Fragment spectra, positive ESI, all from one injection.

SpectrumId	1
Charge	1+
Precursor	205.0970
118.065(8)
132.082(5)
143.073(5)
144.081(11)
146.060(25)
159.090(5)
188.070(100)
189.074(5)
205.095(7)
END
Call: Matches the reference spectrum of Tryptophan. Formula C11H12N2O2, ion [M+H]+, structure NC(Cc1c[nH]c2ccccc12)C(=O)O. Alternative with the same formula: O=C(O)CNCc1c[nH]c2ccccc12. Retention time: 0.9 min.
Fragment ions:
- 118.065 C8H8N+ loss of C3H5NO2
- 144.081 C10H10N+ loss of CH3NO2
- 146.060 C9H8NO+ loss of C2H5NO
- 188.070 C11H10NO2+ loss of NH3
- 205.095 C11H13N2O2+ (precursor)

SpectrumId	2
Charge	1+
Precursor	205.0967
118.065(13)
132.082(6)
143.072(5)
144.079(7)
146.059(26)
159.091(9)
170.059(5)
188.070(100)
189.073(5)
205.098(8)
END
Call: C11H12N2O2, seen as [M+H]+. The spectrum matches Tryptophan, NC(Cc1c[nH]c2ccccc12)C(=O)O (MSI level 2). The isomer O=C(O)CNCc1c[nH]c2ccccc12 fits about as well. Retention time: 1.0 min.
Fragment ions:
- 118.065 C8H8N+ loss of C3H5NO2
- 132.082 C9H10N+ loss of C2H3NO2
- 146.059 C9H8NO+ loss of C2H5NO
- 159.091 C10H11N2+ loss of CH2O2
- 170.059 C11H8NO+ loss of H2O + NH3
- 188.070 C11H10NO2+ loss of NH3
- 205.098 C11H13N2O2+ (precursor)

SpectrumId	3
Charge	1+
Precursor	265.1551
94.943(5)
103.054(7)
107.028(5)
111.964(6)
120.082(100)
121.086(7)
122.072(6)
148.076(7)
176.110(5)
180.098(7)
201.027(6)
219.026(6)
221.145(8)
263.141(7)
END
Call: C14H21N2O3+; most likely C14H20N2O3 as [M+H]+. No structure assigned. Class: Carboxylic acids and derivatives. Retention time: 1.2 min.
Ranked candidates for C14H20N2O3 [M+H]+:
- 0.15 2-(butylcarbamoylamino)-3-phenylpropanoic acid, CCCCNC(=O)NC(Cc1ccccc1)C(=O)O
- 0.85 something else
Fragment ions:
- 103.054 C8H7+ loss of C6H14N2O3
- 120.082 C8H10N+ loss of C6H11NO3
- 148.076 C9H10NO+ loss of C5H11NO2

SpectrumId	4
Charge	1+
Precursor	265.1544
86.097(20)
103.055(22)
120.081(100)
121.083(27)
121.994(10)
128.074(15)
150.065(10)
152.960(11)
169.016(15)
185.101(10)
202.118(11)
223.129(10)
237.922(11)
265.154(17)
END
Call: C14H21N2O3+; most likely C14H20N2O3 as [M+H]+. No structure assigned. Class: Carboxylic acids and derivatives. Retention time: 1.2 min.
Ranked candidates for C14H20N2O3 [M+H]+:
- 0.10 Phenylalanylvaline, CC(C)C(NC(=O)C(N)Cc1ccccc1)C(=O)O
- 0.90 something else
Fragment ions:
- 86.097 C5H12N+ loss of C9H9NO3
- 103.055 C8H7+ loss of C6H14N2O3
- 120.081 C8H10N+ loss of C6H11NO3
- 265.154 C14H21N2O3+ (precursor)

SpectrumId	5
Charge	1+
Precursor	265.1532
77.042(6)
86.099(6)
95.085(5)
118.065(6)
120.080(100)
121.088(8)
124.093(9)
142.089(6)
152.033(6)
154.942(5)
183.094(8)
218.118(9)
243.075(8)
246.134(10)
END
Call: C14H21N2O3+; most likely C14H20N2O3 as [M+H]+. No structure assigned. Retention time: 1.3 min.
Fragment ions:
- 95.085 C7H11+ loss of C7H10N2O3
- 118.065 C8H8N+ loss of C6H13NO3
- 120.080 C8H10N+ loss of C6H11NO3
- 152.033 C7H6NO3+ loss of C7H15N
- 218.118 C13H16NO2+ loss of CH5NO

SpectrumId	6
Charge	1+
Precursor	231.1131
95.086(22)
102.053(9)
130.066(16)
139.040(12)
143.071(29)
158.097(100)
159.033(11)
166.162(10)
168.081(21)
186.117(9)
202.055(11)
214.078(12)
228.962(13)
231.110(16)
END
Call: C13H15N2O2+; most likely C13H14N2O2 as [M+H]+. No structure assigned. Retention time: 1.4 min.
Ranked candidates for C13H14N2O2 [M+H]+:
- 0.36 Tetrahydroharman-3-carboxylic acid, CC1NC(C(=O)O)Cc2c1[nH]c1ccccc21
- 0.64 something else
Fragment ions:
- 95.086 C7H11+ loss of C6H4N2O2
- 130.066 C9H8N+ loss of C4H7NO2
- 158.097 C11H12N+ loss of C2H3NO2
- 168.081 C12H10N+ loss of CH5NO2

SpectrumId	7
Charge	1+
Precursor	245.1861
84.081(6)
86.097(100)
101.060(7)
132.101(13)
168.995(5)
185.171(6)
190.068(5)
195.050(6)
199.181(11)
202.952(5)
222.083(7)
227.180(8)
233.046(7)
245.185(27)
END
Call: C12H25N2O3+; most likely C12H24N2O3 as [M+H]+. No structure assigned. Retention time: 1.6 min.
Ranked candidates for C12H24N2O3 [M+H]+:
- 0.11 Leucylleucine, CC(C)CC(N)C(=O)NC(CC(C)C)C(=O)O
- 0.08 H-Leu-Ile-OH, CCC(C)C(NC(=O)C(N)CC(C)C)C(=O)O
- 0.81 something else
Fragment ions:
- 84.081 C5H10N+ loss of C7H15NO3
- 86.097 C5H12N+ loss of C7H13NO3
- 101.060 C5H9O2+ loss of C7H16N2O
- 132.101 C6H14NO2+ loss of C6H11NO
- 199.181 C11H23N2O+ loss of CH2O2
- 245.185 C12H25N2O3+ (precursor)

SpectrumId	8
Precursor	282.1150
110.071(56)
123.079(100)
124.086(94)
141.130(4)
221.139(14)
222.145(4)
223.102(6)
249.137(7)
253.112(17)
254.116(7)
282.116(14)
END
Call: Not annotated. Retention time: 1.7 min.

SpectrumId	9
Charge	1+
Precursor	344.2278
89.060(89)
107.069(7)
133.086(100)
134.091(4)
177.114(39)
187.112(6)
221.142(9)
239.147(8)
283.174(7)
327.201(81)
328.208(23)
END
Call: The ion is C14H34NO8+. Retention time: 2.1 min.
Fragment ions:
- 89.060 C4H9O2+
- 107.069 C4H11O3+
- 133.086 C6H13O3+
- 187.112 C13H15O+ loss of CH19NO7
- 239.147 C10H23O6+ loss of C4H11NO2
- 283.174 C12H27O7+ loss of C2H7NO
- 327.201 C14H31O8+ loss of NH3

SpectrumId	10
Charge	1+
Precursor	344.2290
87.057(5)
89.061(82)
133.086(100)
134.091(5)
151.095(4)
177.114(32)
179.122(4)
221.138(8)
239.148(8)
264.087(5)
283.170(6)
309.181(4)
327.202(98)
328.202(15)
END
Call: The ion is C14H34NO8+. Retention time: 2.1 min.
Fragment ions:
- 89.061 C4H9O2+
- 133.086 C6H13O3+
- 151.095 C6H15O4+ loss of C8H19NO4
- 239.148 C10H23O6+ loss of C4H11NO2
- 327.202 C14H31O8+ loss of NH3

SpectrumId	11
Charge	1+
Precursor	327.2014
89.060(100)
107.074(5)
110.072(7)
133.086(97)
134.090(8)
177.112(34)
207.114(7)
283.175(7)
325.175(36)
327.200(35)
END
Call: [M+H]+ of C14H30O8: heptaethylene glycol, OCCOCCOCCOCCOCCOCCOCCO, or an isomer much like it. Retention time: 2.2 min.
Ranked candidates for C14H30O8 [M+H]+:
- 0.46 heptaethylene glycol, OCCOCCOCCOCCOCCOCCOCCO
- 0.54 something else
Fragment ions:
- 89.060 C4H9O2+
- 133.086 C6H13O3+ loss of C8H18O5
- 177.112 C8H17O4+ loss of C6H14O4
- 283.175 C12H27O7+ loss of C2H4O
- 327.200 C14H31O8+ (precursor)

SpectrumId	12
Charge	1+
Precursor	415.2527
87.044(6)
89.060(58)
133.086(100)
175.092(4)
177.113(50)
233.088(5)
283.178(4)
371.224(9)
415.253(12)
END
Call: [M+H]+ of C18H38O10. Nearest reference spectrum Nonaethylene glycol, OCCOCCOCCOCCOCCOCCOCCOCCOCCO; the fit is partial, so an isomer is as likely. Retention time: 2.3 min.
Fragment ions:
- 87.044 C4H7O2+
- 89.060 C4H9O2+
- 133.086 C6H13O3+
- 177.113 C8H17O4+
- 415.253 C18H39O10+ (precursor)

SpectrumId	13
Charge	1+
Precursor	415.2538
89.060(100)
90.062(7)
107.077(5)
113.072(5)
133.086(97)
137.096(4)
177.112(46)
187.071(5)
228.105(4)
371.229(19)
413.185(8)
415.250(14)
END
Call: Formula C18H38O10, ion [M+H]+. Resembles Nonaethylene glycol (OCCOCCOCCOCCOCCOCCOCCOCCOCCO) but not peak for peak; possibly an isomer. Retention time: 2.3 min.
Fragment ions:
- 89.060 C4H9O2+
- 133.086 C6H13O3+
- 177.112 C8H17O4+
- 371.229 C16H35O9+ loss of C2H4O
- 415.250 C18H39O10+ (precursor)

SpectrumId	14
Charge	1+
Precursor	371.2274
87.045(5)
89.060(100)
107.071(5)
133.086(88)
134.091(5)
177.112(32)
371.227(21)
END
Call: The ion is C16H35O9+. Retention time: 2.3 min.
Fragment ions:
- 89.060 C4H9O2+
- 107.071 C4H11O3+
- 133.086 C6H13O3+
- 177.112 C8H17O4+ loss of C8H18O5
- 371.227 C16H35O9+ (precursor)

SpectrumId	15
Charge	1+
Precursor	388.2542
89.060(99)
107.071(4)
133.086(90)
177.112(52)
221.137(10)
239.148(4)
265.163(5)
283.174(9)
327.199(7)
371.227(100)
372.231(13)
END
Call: C16H34O9, seen as [M+NH4]+; assigned to Octaethylene glycol, OCCOCCOCCOCCOCCOCCOCCOCCO. Retention time: 2.3 min.
Ranked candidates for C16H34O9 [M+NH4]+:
- 0.91 Octaethylene glycol, OCCOCCOCCOCCOCCOCCOCCOCCO
- 0.09 something else
Fragment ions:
- 89.060 C4H9O2+ from *CCOCCO
- 107.071 C4H11O3+ from *OCCOCCO
- 133.086 C6H13O3+ from *CCOCCOCCO
- 177.112 C8H17O4+ from *CCOCCOCCOCCO
- 239.148 C10H23O6+ from *OCCOCCOCCOCCOCCO
- 283.174 C12H27O7+ from *OCCOCCOCCOCCOCCOCCO
- 327.199 C14H31O8+ from *OCCOCCOCCOCCOCCOCCOCCO
- 371.227 C16H35O9+ loss of NH3

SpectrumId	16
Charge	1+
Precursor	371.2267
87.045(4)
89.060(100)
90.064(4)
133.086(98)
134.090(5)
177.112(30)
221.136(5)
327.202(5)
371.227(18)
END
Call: The ion is C16H35O9+. Retention time: 2.3 min.
Fragment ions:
- 87.045 C4H7O2+
- 89.060 C4H9O2+
- 133.086 C6H13O3+
- 177.112 C8H17O4+ loss of C8H18O5
- 327.202 C14H31O8+ loss of C2H4O
- 371.227 C16H35O9+ (precursor)

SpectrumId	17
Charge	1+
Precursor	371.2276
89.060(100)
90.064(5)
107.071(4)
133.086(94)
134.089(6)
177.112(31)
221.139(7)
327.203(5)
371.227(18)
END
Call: The ion is C16H35O9+. Retention time: 2.3 min.
Fragment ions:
- 89.060 C4H9O2+
- 107.071 C4H11O3+
- 133.086 C6H13O3+
- 177.112 C8H17O4+ loss of C8H18O5
- 221.139 C10H21O5+ loss of C6H14O4
- 327.203 C14H31O8+ loss of C2H4O
- 371.227 C16H35O9+ (precursor)

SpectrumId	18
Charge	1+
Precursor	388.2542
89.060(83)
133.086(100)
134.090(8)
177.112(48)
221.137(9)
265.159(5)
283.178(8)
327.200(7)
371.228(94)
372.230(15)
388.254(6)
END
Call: C16H34O9, seen as [M+NH4]+; assigned to Octaethylene glycol, OCCOCCOCCOCCOCCOCCOCCOCCO. Retention time: 2.3 min.
Ranked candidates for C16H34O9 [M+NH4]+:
- 0.91 Octaethylene glycol, OCCOCCOCCOCCOCCOCCOCCOCCO
- 0.09 something else
Fragment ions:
- 89.060 C4H9O2+ from *CCOCCO
- 133.086 C6H13O3+ from *CCOCCOCCO
- 177.112 C8H17O4+ from *CCOCCOCCOCCO
- 327.200 C14H31O8+ from *OCCOCCOCCOCCOCCOCCOCCO
- 371.228 C16H35O9+ loss of NH3
- 388.254 C16H38NO9+ (precursor)

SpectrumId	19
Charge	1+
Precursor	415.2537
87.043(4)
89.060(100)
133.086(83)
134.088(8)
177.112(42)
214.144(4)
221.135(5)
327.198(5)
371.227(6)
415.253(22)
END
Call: Tentative: Nonaethylene glycol (C18H38O10, [M+H]+), OCCOCCOCCOCCOCCOCCOCCOCCOCCO, or a close isomer. Retention time: 2.3 min.
Fragment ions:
- 87.043 C4H7O2+
- 89.060 C4H9O2+
- 133.086 C6H13O3+
- 177.112 C8H17O4+
- 371.227 C16H35O9+ loss of C2H4O
- 415.253 C18H39O10+ (precursor)

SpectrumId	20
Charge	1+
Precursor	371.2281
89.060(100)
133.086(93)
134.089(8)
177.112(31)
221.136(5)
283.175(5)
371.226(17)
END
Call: The ion is C16H35O9+. Retention time: 2.3 min.
Fragment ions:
- 89.060 C4H9O2+
- 133.086 C6H13O3+
- 177.112 C8H17O4+ loss of C8H18O5
- 221.136 C10H21O5+ loss of C6H14O4
- 283.175 C12H27O7+ loss of C4H8O2
- 371.226 C16H35O9+ (precursor)

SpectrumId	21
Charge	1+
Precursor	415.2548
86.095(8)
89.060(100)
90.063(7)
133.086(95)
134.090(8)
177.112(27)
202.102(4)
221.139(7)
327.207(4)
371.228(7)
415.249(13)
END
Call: Formula C18H38O10, ion [M+H]+. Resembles Nonaethylene glycol (OCCOCCOCCOCCOCCOCCOCCOCCOCCO) but not peak for peak; possibly an isomer. Retention time: 2.3 min.
Fragment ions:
- 89.060 C4H9O2+
- 133.086 C6H13O3+
- 177.112 C8H17O4+
- 221.139 C10H21O5+ loss of C8H18O5
- 371.228 C16H35O9+ loss of C2H4O
- 415.249 C18H39O10+ (precursor)

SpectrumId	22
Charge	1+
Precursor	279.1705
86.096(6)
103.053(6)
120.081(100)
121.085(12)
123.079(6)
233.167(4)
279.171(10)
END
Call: [M+H]+ of C15H22N2O3: H-Ile-Phe, CCC(C)C(N)C(=O)NC(Cc1ccccc1)C(=O)O, or an isomer much like it. Retention time: 2.3 min.
Ranked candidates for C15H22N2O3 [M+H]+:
- 0.13 H-Phe-Leu-OH, CC(C)CC(NC(=O)C(N)Cc1ccccc1)C(=O)O
- 0.04 H-Ile-Phe, CCC(C)C(N)C(=O)NC(Cc1ccccc1)C(=O)O
- 0.04 Phenylalanylisoleucine, CCC(C)C(NC(=O)C(N)Cc1ccccc1)C(=O)O
- 0.79 something else
Fragment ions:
- 86.096 C5H12N+ loss of C10H11NO3
- 103.053 C8H7+ loss of C7H16N2O3
- 120.081 C8H10N+ loss of C7H13NO3
- 279.171 C15H23N2O3+ (precursor)

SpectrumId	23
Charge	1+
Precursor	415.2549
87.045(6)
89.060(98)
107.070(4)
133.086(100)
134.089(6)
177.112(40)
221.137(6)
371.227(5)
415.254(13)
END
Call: [M+H]+, C18H38O10, OCCOCCOCCOCCOCCOCCOCCOCCOCCO, Nonaethylene glycol [level 2]. Retention time: 2.4 min.
Fragment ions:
- 87.045 C4H7O2+
- 89.060 C4H9O2+ from *CCOCCO
- 107.070 C4H11O3+ from *OCCOCCO
- 133.086 C6H13O3+ from *CCOCCOCCO
- 177.112 C8H17O4+ from *CCOCCOCCOCCO
- 221.137 C10H21O5+ from *CCOCCOCCOCCOCCO
- 371.227 C16H35O9+ loss of C2H4O
- 415.254 C18H39O10+ (precursor)

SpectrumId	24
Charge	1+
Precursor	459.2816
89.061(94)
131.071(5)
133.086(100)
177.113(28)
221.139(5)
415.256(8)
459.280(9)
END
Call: Tentative: decaethylene glycol (C20H42O11, [M+H]+), OCCOCCOCCOCCOCCOCCOCCOCCOCCOCCO, or a close isomer. Retention time: 2.4 min.
Fragment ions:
- 89.061 C4H9O2+
- 131.071 C6H11O3+
- 133.086 C6H13O3+
- 177.113 C8H17O4+
- 221.139 C10H21O5+
- 415.256 C18H39O10+ loss of C2H4O

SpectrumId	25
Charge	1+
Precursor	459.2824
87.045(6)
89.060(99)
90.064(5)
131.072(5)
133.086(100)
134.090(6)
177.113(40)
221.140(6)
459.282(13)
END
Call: Putatively decaethylene glycol (C20H42O11, [M+H]+): OCCOCCOCCOCCOCCOCCOCCOCCOCCOCCO. Retention time: 2.4 min.
Fragment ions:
- 87.045 C4H7O2+
- 89.060 C4H9O2+ from *CCOCCO
- 133.086 C6H13O3+ from *CCOCCOCCO
- 177.113 C8H17O4+ from *CCOCCOCCOCCO
- 221.140 C10H21O5+ from *CCOCCOCCOCCOCCO
- 459.282 C20H43O11+ (precursor)

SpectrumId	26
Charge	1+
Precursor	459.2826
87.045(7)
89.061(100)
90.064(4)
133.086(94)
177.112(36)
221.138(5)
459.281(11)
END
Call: C20H42O11, [M+H]+: decaethylene glycol or an isomer (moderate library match). OCCOCCOCCOCCOCCOCCOCCOCCOCCOCCO. Retention time: 2.4 min.
Fragment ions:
- 87.045 C4H7O2+
- 89.061 C4H9O2+
- 133.086 C6H13O3+
- 177.112 C8H17O4+
- 221.138 C10H21O5+
- 459.281 C20H43O11+ (precursor)

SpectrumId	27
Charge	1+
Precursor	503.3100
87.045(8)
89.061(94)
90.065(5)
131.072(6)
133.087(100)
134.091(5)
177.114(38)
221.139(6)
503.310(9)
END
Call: Neutral formula C22H46O12 ([M+H]+); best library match undecaethylene glycol, SMILES OCCOCCOCCOCCOCCOCCOCCOCCOCCOCCOCCO. Retention time: 2.5 min.
Fragment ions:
- 87.045 C4H7O2+
- 89.061 C4H9O2+ from *CCOCCO
- 133.087 C6H13O3+ from *CCOCCOCCO
- 221.139 C10H21O5+ from *CCOCCOCCOCCOCCO
- 503.310 C22H47O12+ (precursor)

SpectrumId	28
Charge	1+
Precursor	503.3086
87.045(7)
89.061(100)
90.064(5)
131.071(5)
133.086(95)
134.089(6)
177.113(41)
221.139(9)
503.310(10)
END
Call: Neutral formula C22H46O12 ([M+H]+); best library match undecaethylene glycol, SMILES OCCOCCOCCOCCOCCOCCOCCOCCOCCOCCOCCO. Retention time: 2.5 min.
Fragment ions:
- 87.045 C4H7O2+
- 89.061 C4H9O2+ from *CCOCCO
- 131.071 C6H11O3+
- 133.086 C6H13O3+ from *CCOCCOCCO
- 177.113 C8H17O4+ from *CCOCCOCCOCCO
- 221.139 C10H21O5+ from *CCOCCOCCOCCOCCO
- 503.310 C22H47O12+ (precursor)

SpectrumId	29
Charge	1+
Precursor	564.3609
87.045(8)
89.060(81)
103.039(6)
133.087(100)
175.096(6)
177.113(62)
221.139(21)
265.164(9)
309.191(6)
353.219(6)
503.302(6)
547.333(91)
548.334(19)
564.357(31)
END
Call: Level 3: C24H50O13 | [M+NH4]+ | dodecaethylene glycol or isomer | OCCOCCOCCOCCOCCOCCOCCOCCOCCOCCOCCOCCO. Retention time: 2.5 min.
Fragment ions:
- 87.045 C4H7O2+
- 89.060 C4H9O2+
- 133.087 C6H13O3+
- 175.096 C8H15O4+
- 177.113 C8H17O4+
- 221.139 C10H21O5+
- 265.164 C12H25O6+
- 309.191 C14H29O7+
- 503.302 C22H47O12+ loss of C2H7NO
- 547.333 C24H51O13+ loss of NH3
- 564.357 C24H54NO13+ (precursor)

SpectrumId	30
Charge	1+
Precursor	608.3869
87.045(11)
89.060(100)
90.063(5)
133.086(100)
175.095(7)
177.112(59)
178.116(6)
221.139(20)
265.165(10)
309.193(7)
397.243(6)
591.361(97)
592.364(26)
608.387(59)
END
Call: Formula C26H54O14, ion [M+NH4]+. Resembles HO-PEG13-OH (OCCOCCOCCOCCOCCOCCOCCOCCOCCOCCOCCOCCOCCO) but not peak for peak; possibly an isomer. Retention time: 2.5 min.
Fragment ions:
- 87.045 C4H7O2+
- 89.060 C4H9O2+
- 133.086 C6H13O3+
- 177.112 C8H17O4+
- 221.139 C10H21O5+
- 265.165 C12H25O6+
- 608.387 C26H58NO14+ (precursor)

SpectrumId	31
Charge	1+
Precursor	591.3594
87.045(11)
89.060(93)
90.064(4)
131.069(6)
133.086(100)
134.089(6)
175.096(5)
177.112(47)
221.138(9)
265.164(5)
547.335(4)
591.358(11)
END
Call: HO-PEG13-OH, C26H54O14, [M+H]+, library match (level 2). SMILES OCCOCCOCCOCCOCCOCCOCCOCCOCCOCCOCCOCCOCCO Regioisomers cannot be ruled out by MS2. May be an in-source fragment of scan 30. Retention time: 2.5 min.
Fragment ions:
- 87.045 C4H7O2+
- 89.060 C4H9O2+ from *CCOCCO
- 131.069 C6H11O3+
- 133.086 C6H13O3+ from *CCOCCOCCO
- 175.096 C8H15O4+
- 177.112 C8H17O4+ from *CCOCCOCCOCCO
- 221.138 C10H21O5+ from *CCOCCOCCOCCOCCO
- 265.164 C12H25O6+ from *CCOCCOCCOCCOCCOCCO
- 591.358 C26H55O14+ (precursor)

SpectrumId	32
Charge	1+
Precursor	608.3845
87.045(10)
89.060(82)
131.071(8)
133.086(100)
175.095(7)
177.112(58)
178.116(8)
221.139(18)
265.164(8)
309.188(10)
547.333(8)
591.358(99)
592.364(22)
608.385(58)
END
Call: [M+NH4]+ of C26H54O14. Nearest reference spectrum HO-PEG13-OH, OCCOCCOCCOCCOCCOCCOCCOCCOCCOCCOCCOCCOCCO; the fit is partial, so an isomer is as likely. Retention time: 2.6 min.
Fragment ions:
- 87.045 C4H7O2+
- 89.060 C4H9O2+
- 133.086 C6H13O3+
- 177.112 C8H17O4+
- 221.139 C10H21O5+
- 265.164 C12H25O6+
- 608.385 C26H58NO14+ (precursor)

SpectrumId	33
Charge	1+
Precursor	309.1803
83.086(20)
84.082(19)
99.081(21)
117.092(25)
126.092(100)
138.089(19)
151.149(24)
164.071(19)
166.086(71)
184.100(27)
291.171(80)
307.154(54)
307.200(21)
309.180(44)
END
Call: Best ion formula, uncertain: C16H25N2O4+. Retention time: 2.6 min.
Fragment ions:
- 83.086 C6H11+
- 84.082 C5H10N+
- 99.081 C6H11O+
- 117.092 C6H13O2+ loss of C10H12N2O2
- 126.092 C7H12NO+ loss of C9H13NO3
- 151.149 C11H19+ loss of C5H6N2O4
- 164.071 C9H10NO2+ loss of C7H15NO2
- 166.086 C9H12NO2+ loss of C7H13NO2
- 291.171 C16H23N2O3+ loss of H2O
- 309.180 C16H25N2O4+ (precursor)

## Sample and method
Sample origin: Homo sapiens
MS platform: maXis
Study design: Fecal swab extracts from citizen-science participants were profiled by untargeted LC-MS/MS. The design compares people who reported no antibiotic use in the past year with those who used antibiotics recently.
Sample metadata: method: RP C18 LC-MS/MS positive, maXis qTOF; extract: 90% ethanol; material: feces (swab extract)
Dataset: AMG 500 antibiotics 09222016
Repository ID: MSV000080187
